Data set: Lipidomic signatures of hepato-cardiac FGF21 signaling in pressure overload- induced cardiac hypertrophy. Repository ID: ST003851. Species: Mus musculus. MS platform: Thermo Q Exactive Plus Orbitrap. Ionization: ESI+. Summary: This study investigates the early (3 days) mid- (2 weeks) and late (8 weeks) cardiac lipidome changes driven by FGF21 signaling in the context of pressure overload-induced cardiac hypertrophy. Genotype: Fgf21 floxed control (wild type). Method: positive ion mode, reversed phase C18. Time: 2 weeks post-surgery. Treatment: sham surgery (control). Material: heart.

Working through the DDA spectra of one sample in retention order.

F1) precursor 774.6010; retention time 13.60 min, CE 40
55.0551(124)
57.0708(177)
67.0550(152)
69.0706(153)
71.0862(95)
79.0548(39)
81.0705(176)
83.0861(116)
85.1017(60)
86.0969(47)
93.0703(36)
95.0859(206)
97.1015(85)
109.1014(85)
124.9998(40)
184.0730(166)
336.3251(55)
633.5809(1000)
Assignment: The ion is C43H85NO8P+. Class: Glycerophospholipids. (p = 1.00).
Peak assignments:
  m/z 55.0551 C4H7+
  m/z 57.0708 C4H9+
  m/z 67.0550 C5H7+
  m/z 69.0706 C5H9+
  m/z 71.0862 C5H11+
  m/z 81.0705 C6H9+
  m/z 83.0861 C6H11+
  m/z 85.1017 C6H13+
  m/z 86.0969 C5H12N+
  m/z 95.0859 C7H11+
  m/z 97.1015 C7H13+
  m/z 109.1014 C8H13+
  m/z 124.9998 C2H6O4P+
  m/z 184.0730 C5H15NO4P+
  m/z 633.5809 C41H77O4+ (loss of C2H8NO4P)

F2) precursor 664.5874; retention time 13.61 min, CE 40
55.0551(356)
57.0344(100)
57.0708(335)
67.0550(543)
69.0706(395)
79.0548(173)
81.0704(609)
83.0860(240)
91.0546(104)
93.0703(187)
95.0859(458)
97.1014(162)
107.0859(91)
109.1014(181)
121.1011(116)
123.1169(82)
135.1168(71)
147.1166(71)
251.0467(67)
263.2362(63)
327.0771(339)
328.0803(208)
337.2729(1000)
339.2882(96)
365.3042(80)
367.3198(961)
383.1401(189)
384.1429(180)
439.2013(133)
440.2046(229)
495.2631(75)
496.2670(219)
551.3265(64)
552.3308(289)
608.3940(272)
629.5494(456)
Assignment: [M+NH4]+ of DG 18:2_20:1, C41H74O5 (rule-based lipid annotation).
Peak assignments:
  m/z 55.0551 C4H7+
  m/z 57.0344 C3H5O+
  m/z 57.0708 C4H9+
  m/z 67.0550 C5H7+
  m/z 69.0706 C5H9+
  m/z 79.0548 C6H7+
  m/z 81.0704 C6H9+
  m/z 83.0860 C6H11+
  m/z 91.0546 C7H7+
  m/z 93.0703 C7H9+
  m/z 95.0859 C7H11+
  m/z 97.1014 C7H13+
  m/z 107.0859 C8H11+
  m/z 109.1014 C8H13+
  m/z 121.1011 C9H13+
  m/z 123.1169 C9H15+
  m/z 135.1168 C10H15+
  m/z 147.1166 C11H15+
  m/z 263.2362 C18H31O+
  m/z 337.2729 C21H37O3+
  m/z 365.3042 C23H41O3+
  m/z 367.3198 C23H43O3+
  m/z 629.5494 C41H73O4+ (loss of H2O + NH3)

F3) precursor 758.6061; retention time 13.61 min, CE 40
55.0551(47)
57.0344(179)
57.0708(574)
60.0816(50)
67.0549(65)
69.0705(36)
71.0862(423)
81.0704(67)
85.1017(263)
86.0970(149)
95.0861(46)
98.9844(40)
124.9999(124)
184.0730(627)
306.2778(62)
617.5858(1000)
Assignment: Precursor ion composition C43H85NO7P+; no structure assigned.
Peak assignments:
  m/z 55.0551 C4H7+
  m/z 57.0344 C3H5O+
  m/z 57.0708 C4H9+
  m/z 60.0816 C3H10N+
  m/z 67.0549 C5H7+
  m/z 71.0862 C5H11+
  m/z 81.0704 C6H9+
  m/z 85.1017 C6H13+
  m/z 86.0970 C5H12N+
  m/z 95.0861 C7H11+
  m/z 98.9844 H4O4P+
  m/z 124.9999 C2H6O4P+
  m/z 184.0730 C5H15NO4P+
  m/z 617.5858 C41H77O3+ (loss of C2H8NO4P)

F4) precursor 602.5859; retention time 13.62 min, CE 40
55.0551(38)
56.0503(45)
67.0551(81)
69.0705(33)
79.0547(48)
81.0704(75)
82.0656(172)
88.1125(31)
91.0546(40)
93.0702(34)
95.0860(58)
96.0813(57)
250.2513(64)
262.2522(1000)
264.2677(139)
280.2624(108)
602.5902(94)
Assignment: The ion is C40H76NO2+. Class: Fatty Acyls. (p = 1.00).
Peak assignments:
  m/z 56.0503 C3H6N+
  m/z 67.0551 C5H7+
  m/z 79.0547 C6H7+
  m/z 81.0704 C6H9+
  m/z 82.0656 C5H8N+
  m/z 91.0546 C7H7+
  m/z 95.0860 C7H11+
  m/z 96.0813 C6H10N+
  m/z 262.2522 C18H32N+
  m/z 602.5902 precursor

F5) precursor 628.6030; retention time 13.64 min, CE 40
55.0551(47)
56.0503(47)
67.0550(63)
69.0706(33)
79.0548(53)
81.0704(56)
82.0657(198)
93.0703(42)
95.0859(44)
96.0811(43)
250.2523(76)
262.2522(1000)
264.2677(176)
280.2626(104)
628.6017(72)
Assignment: The ion is C42H78NO2+. (p = 0.99).
Peak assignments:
  m/z 55.0551 C4H7+
  m/z 56.0503 C3H6N+
  m/z 67.0550 C5H7+
  m/z 79.0548 C6H7+
  m/z 81.0704 C6H9+
  m/z 82.0657 C5H8N+
  m/z 93.0703 C7H9+
  m/z 95.0859 C7H11+
  m/z 96.0811 C6H10N+
  m/z 250.2523 C17H32N+
  m/z 262.2522 C18H32N+
  m/z 628.6017 precursor

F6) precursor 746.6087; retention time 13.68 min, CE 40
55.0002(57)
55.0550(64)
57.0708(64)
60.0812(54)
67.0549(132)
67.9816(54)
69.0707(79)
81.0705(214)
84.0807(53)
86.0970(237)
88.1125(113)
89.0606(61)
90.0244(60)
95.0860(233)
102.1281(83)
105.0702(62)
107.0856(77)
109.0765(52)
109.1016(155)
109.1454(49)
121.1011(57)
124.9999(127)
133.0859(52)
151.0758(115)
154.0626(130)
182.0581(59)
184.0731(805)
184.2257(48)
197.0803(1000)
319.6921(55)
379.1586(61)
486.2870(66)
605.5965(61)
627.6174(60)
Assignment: The ion is best explained as C42H85NO7P+.
Peak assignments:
  m/z 55.0550 C4H7+
  m/z 57.0708 C4H9+
  m/z 60.0812 C3H10N+
  m/z 67.0549 C5H7+
  m/z 69.0707 C5H9+
  m/z 81.0705 C6H9+
  m/z 84.0807 C5H10N+
  m/z 86.0970 C5H12N+
  m/z 88.1125 C5H14N+
  m/z 95.0860 C7H11+
  m/z 102.1281 C6H16N+
  m/z 105.0702 C8H9+
  m/z 107.0856 C8H11+
  m/z 109.1016 C8H13+
  m/z 121.1011 C9H13+
  m/z 124.9999 C2H6O4P+
  m/z 151.0758 C9H11O2+
  m/z 154.0626 C4H13NO3P+
  m/z 182.0581 C5H13NO4P+
  m/z 184.0731 C5H15NO4P+
  m/z 197.0803 C10H13O4+

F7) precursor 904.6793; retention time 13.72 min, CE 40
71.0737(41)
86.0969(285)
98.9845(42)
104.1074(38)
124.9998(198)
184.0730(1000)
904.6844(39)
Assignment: The ion is C53H95NO8P+. Class: Glycerophospholipids. (p = 0.97).
Peak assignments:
  m/z 86.0969 C5H12N+
  m/z 98.9845 H4O4P+
  m/z 124.9998 C2H6O4P+
  m/z 184.0730 C5H15NO4P+
  m/z 904.6844 precursor

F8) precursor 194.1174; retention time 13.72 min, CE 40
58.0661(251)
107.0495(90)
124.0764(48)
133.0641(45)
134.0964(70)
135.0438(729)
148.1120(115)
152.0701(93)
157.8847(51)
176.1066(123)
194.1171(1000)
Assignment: Not annotated.
